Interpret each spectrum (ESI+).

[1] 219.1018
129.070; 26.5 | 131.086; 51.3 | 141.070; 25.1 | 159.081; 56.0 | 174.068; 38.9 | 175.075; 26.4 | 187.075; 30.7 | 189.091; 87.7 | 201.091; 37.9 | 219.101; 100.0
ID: The ion is C13H15O3+. Confidence 1.00. Eluted at 168 s.

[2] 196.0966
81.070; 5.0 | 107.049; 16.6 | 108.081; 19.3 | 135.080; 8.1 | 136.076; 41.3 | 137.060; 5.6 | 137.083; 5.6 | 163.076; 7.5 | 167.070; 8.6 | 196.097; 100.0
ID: The ion is C10H14NO3+. Confidence 0.98. Eluted at 167 s.

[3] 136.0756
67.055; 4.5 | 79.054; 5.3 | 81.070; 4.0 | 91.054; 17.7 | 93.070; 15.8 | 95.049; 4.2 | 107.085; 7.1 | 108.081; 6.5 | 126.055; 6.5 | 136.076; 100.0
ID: The ion is C8H10NO+. Confidence 1.00. Eluted at 169 s.

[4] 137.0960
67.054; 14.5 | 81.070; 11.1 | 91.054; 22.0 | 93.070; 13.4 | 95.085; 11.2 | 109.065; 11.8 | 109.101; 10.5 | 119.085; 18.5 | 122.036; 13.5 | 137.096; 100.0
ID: The ion is C9H13O+. Confidence 1.00. Eluted at 166 s.

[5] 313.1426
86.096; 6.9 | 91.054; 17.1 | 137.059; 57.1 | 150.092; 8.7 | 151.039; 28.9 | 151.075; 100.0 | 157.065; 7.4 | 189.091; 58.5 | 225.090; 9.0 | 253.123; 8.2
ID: The ion is C19H21O4+. Confidence 1.00. Eluted at 169 s.

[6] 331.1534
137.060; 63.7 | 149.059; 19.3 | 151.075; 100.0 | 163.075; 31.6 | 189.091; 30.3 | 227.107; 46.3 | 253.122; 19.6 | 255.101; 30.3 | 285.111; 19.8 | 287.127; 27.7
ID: Formula only (level 4): ion C19H23O5+; adduct uncertain. Eluted at 167 s.

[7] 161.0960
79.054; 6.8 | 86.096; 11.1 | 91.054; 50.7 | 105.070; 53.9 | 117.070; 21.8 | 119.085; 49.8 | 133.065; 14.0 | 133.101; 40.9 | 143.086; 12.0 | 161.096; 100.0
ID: Level 4: C11H13O+. Eluted at 166 s.

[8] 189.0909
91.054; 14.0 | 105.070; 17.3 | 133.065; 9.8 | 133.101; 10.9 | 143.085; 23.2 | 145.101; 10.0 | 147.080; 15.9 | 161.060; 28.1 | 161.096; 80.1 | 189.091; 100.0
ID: The ion is C12H13O2+. Confidence 1.00. Eluted at 166 s.

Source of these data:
Sample origin: Homo sapiens
Mass spectrometer: Q Exactive
Extract: ethanol-water (9:1)
Method: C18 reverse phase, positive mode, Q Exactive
Treatment: baseline (normal sleep)
Material: stool
Time: visit 2
Dataset: ONR Primary - Stool
Tags: metabolomics, GNPS, Humans, Sleep
